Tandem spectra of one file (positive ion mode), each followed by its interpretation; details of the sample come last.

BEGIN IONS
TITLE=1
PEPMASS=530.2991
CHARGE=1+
474.8265 23
472.2680 20
399.2043 31
376.2249 33
302.1509 38
245.1291 25
232.0375 18
229.1553 999 C11H21N2O3+
217.1344 26
211.1440 20
183.1498 21
155.0819 313 C7H11N2O2+
127.0872 282 C6H11N2O+
120.0816 133 C8H10N+
111.9889 17
86.0971 20
84.0816 37
70.0660 721 C4H8N+
51.0067 12
50.9856 13
END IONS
Ion C27H40N5O6+, likely [M+H]+ of C27H39N5O6; structure open. Likely class: Polypeptides. Confidence 0.98. Elutes at 384 s.
Structure candidates for C27H39N5O6 [M+H]+, most likely first: 0.49 CCC(C)C(NC(=O)C1CCCN1C(=O)C(Cc1ccccc1)NC(=O)C1CCCN1C(=O)CN)C(=O)O | 0.21 CC(C)CC(NC(=O)C1CCCN1C(=O)C(Cc1ccccc1)NC(=O)C1CCCN1C(=O)CN)C(=O)O | 0.30 something else

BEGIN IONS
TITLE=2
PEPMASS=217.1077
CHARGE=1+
217.1077 881 C10H17O5+ precursor
199.0969 91 C10H15O4+ (H2O lost)
189.1025 122
185.1288 51
175.0874 84
173.0815 878 C8H13O4+ (C2H4O lost)
166.9496 19
161.1076 24
159.0639 27
158.0607 77
155.0707 999 C8H11O3+ (C2H6O2 lost)
144.0813 63
130.0658 24
129.0706 24
129.0553 124 C6H9O3+ (C4H8O2 lost)
127.0759 28
120.0816 60
118.0658 77
111.0446 625 C6H7O2+ (C4H10O3 lost)
101.0603 154 C5H9O2+ (C5H8O3 lost)
100.0400 138
91.0549 250 C7H7+ (C3H10O5 lost)
89.0605 109 C4H9O2+ (C6H8O3 lost)
85.0656 18
83.0499 125 C5H7O+ (C5H10O4 lost)
72.0453 63
70.0661 171
55.0551 83 C4H7+ (C6H10O5 lost)
END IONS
Best formula C10H16O5 as [M+H]+; not identified further. Elutes at 386 s.

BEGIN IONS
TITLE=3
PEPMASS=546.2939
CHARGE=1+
502.2652 24
478.6740 25
445.0676 23
383.9154 25
376.1877 409 C19H26N3O5+ (C8H14N2O2 lost)
334.1031 21
332.1624 23
312.1946 24
279.1338 108 C12H17N5O3+•
276.8413 19
268.1661 86 C13H22N3O3+
261.1241 759 C14H17N2O3+
233.1290 890 C13H17N2O2+
171.1135 42 C8H15N2O2+
143.1183 99 C7H15N2O+
136.0763 104 C8H10NO+
129.1025 28
116.0713 200 C5H10NO2+
103.8965 21
86.0972 34
84.0815 30
72.0817 49 C4H10N+
70.0660 999 C4H8N+
51.9937 19
END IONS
Ion C27H40N5O7+, likely [M+H]+ of C27H39N5O7; structure open. Likely class: Polypeptides. Confidence 0.98. Elutes at 388 s.
Structure candidates for C27H39N5O7 [M+H]+, most likely first: 0.52 CC(N)C(=O)NC(C(=O)N1CCCC1C(=O)NC(Cc1ccc(O)cc1)C(=O)N1CCCC1C(=O)O)C(C)C | 0.48 something else

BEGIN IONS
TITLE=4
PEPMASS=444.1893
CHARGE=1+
298.1192 74 C16H16N3O3+ (C5H10N2O3 lost)
280.1082 57 C16H14N3O2+ (C5H12N2O4 lost)
270.1244 222 C15H16N3O2+ (C6H10N2O4 lost)
229.1553 43 C11H21N2O3+
227.1028 14
225.1032 43 C14H13N2O+
199.1087 22
195.1139 15
187.0873 118 C11H11N2O+
159.0925 38
153.0665 46 C7H9N2O2+
147.0768 999 C5H11N2O3+
139.0506 22
133.0613 21
132.0814 102 C9H10N+
130.0656 159 C9H8N+
130.0504 656 C5H8NO3+
129.1027 58 C6H13N2O+
125.0715 18
120.0661 15
110.0720 14
102.0557 72 C4H8NO2+
101.0716 122 C4H9N2O+
86.0971 102 C5H12N+
84.0815 17
84.0452 211 C4H6NO+
72.0816 29
70.0660 271 C4H8N+
END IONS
Ion C21H26N5O6+, likely [M+H]+ of C21H25N5O6; structure open. Likely class: Carboxylic acids and derivatives. Confidence 0.98. Elutes at 388 s.
Structure candidates for C21H25N5O6 [M+H]+, most likely first: 0.19 NC(=O)CCC(NC(=O)C(Cc1c[nH]c2ccccc12)NC(=O)C1CCC(=O)N1)C(=O)O (in silico) | 0.81 something else

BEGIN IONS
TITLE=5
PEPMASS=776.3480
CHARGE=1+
638.1694 57
611.1887 44
555.3497 43
534.2571 43
411.1893 372 C18H27N4O7+
383.1938 166
340.1503 413 C13H20N6O5+•
247.0445 41
225.1239 336 C11H17N2O3+
203.1034 999 C8H15N2O4+
197.1289 429 C10H17N2O2+
159.0766 90 C6H11N2O3+
136.0762 443 C8H10NO+
132.9577 40
98.9027 43
88.0400 160 C3H6NO2+
86.0972 59 C5H12N+
71.9445 36
71.0615 36
70.0660 679 C4H8N+
70.0296 51 C3H4NO+
62.9804 37
END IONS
Ion C35H50N7O13+, likely [M+H]+ of C35H49N7O13; structure open. Likely class: Polypeptides. Confidence 0.92. Elutes at 389 s.
Structure candidates for C35H49N7O13 [M+H]+, most likely first: 0.13 CC(C)CC(NC(=O)C1CCC(=O)N1)C(=O)NC(CC(=O)O)C(=O)NC(C)C(=O)NC(Cc1ccc(O)cc1)C(=O)N1CCCC1C(=O)NC(CO)C(=O)O (in silico) | 0.05 CCC(C)C(NC(=O)C1CCC(=O)N1)C(=O)NC(CC(=O)O)C(=O)NC(C)C(=O)NC(Cc1ccc(O)cc1)C(=O)N1CCCC1C(=O)NC(CO)C(=O)O (in silico) | 0.82 something else

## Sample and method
Organism: Pseudomonas fluorescens
Mass spectrometer: Q Exactive
Preparation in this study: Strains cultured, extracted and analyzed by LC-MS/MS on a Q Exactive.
Strain: FW300-N2E3
Project: Tiny Earth JGI strains Batch 1
Tags: Tiny Earth, JGI, Antibiotic Discovery
Repository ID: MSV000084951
